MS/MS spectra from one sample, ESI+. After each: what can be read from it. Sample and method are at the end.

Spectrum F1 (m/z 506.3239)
strong (>30%): 62.0605 [C2H8NO+] 365.3051 [C23H41O3+]
medium (5-30%): 67.0544 [C5H7+] 81.0702 [C6H9+] 83.0855 [C6H11+] 95.0857 [C7H11+] 97.1011 [C7H13+] 109.1012 [C8H13+] 155.0103 [C3H8O5P+] 334.3112 [C22H40NO+]
Interpretation: Level 3: LPE 20:2 | C25H48NO7P | [M+H]+. Double-bond position and branching are not determined. Elutes at 6.7 min.

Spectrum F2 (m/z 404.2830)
strong (>30%): 56.0500 [C3H6N+] 74.0239 [C2H4NO2+] 166.0533 [C5H12NO3S+] 340.2845 [C20H38NO3+ (CH4OS lost)]
medium (5-30%): 75.0265 [C3H7S+] 102.0550 [C4H8NO2+] 149.0269 [C5H9O3S+] 283.2628 [C18H35O2+] 285.2693 294.2796 [C19H36NO+]
Interpretation: Ion C21H42NO4S+, likely [M+H]+ of C21H41NO4S; structure open. Estimated probability 0.98. Elutes at 6.8 min.
Candidates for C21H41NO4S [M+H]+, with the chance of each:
2-(hexadecanoylamino)-4-methylsulfinylbutanoic acid, CCCCCCCCCCCCCCCC(=O)NC(CCS(C)=O)C(=O)O (in silico) 0.16
not listed 0.84

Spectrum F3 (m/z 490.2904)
strong (>30%): 313.2739 [C19H37O3+] 433.2327 [C19H39NaO7P+ (C3H7N lost)]
medium (5-30%): 120.9662 195.0034 [C3H9NaO6P+] 415.2222 [C19H37NaO6P+ (C3H9NO lost)]
weak (<5%): 57.0704 71.0859 176.9926 [C3H7NaO5P+] 353.2673 490.2904 [C22H46NNaO7P+ precursor]
Interpretation: Ion C22H46NNaO7P+, likely [M+Na]+ of C22H46NO7P; structure open. Estimated probability 0.97. Elutes at 6.3 min.
Candidates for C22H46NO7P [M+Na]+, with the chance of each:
CCCCCCCCCCCCCCCC(=O)OCC(O)COP(=O)(O)OCCNC (in silico) 0.18
not listed 0.82

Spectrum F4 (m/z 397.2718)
strong (>30%): 75.0444 [C3H7O2+] 112.9999 [CH6O4P+] 119.0856 [C9H11+]
medium (5-30%): 57.0340 [C3H5O+] 57.0704 [C4H9+] 71.0859 [C5H11+] 85.1013 [C6H13+]
weak (<5%): 69.0702 81.0701 253.1958
Interpretation: Ion C19H42O6P+, likely [M+H]+ of C19H41O6P; structure open. Likely class: Glycerophospholipids. Estimated probability 0.92. Elutes at 6.7 min.
Candidates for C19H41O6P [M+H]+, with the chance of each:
CCCCCCCCCCCCCCCOCC(O)COP(=O)(O)OC (in silico) 0.13
not listed 0.87

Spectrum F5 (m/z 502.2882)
strong (>30%): 325.2737 [C20H37O3+] 445.2328 [C20H39NaO7P+ (C3H7N lost)]
medium (5-30%): 120.9660 195.0033 [C3H9NaO6P+] 427.2220 [C20H37NaO6P+ (C3H9NO lost)]
weak (<5%): 83.0857 164.0085 339.2892 365.2664 459.2466
Interpretation: Ion C23H46NNaO7P+, likely [M+Na]+ of C23H46NO7P; structure open. Estimated probability 0.95. Elutes at 6.3 min.
Candidates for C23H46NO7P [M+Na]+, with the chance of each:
CCCCCCCC=CCCCCCCCC(=O)OCC(O)COP(=O)(O)OCCNC (in silico) 0.12
CCCCCCC1CC1CCCCCCCC(=O)OCC(O)COP(=O)(O)OCCNC (in silico) 0.05
not listed 0.83

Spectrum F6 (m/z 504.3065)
strong (>30%): 429.2379 [C20H39NaO6P+ (C3H9NO lost)] 447.2479 [C20H41NaO7P+ (C3H7N lost)]
medium (5-30%): 120.9663 195.0038 [C3H9NaO6P+] 327.2899 [C20H39O3+]
weak (<5%): 176.9923 [C3H7NaO5P+] 200.7596 237.9554 252.9793 367.2816
Interpretation: Ion C23H48NNaO7P+, likely [M+Na]+ of C23H48NO7P; structure open. Estimated probability 0.97. Elutes at 6.6 min.
Candidates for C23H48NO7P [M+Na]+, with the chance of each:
CCCCCCCCCCCCCCCCC(=O)OCC(O)COP(=O)(O)OCCNC (in silico) 0.21
not listed 0.79

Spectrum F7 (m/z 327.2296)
strong (>30%): 327.2296 [C20H32NaO2+ precursor]
medium (5-30%): 57.0704 [C4H9+] 71.0860 [C5H11+] 85.1013 [C6H13+] 95.0856 [C7H11+]
weak (<5%): 57.0340 [C3H5O+] 69.0701 [C5H9+] 81.0701 [C6H9+] 83.0857 [C6H11+] 109.1013 [C8H13+]
Interpretation: The ion is C20H32NaO2+. Another ion of the same compound would help confirm this. Estimated probability 0.95. Elutes at 6.9 min.

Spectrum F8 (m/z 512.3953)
strong (>30%): 123.1168 [C9H15+] 255.2321 [C16H31O2+] 312.2898 [C19H38NO2+] 512.3947 [C29H54NO6+ precursor]
medium (5-30%): 81.0701 [C6H9+] 84.0810 [C5H10N+] 102.0913 [C5H12NO+]
weak (<5%): 57.0702 62.0604 95.0856
Interpretation: Best ion formula, uncertain: C29H54NO6+. Estimated probability 0.77. Elutes at 6.7 min.

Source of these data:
Source given for the study: environmental samples
Acquired on: Q Exactive
Preparation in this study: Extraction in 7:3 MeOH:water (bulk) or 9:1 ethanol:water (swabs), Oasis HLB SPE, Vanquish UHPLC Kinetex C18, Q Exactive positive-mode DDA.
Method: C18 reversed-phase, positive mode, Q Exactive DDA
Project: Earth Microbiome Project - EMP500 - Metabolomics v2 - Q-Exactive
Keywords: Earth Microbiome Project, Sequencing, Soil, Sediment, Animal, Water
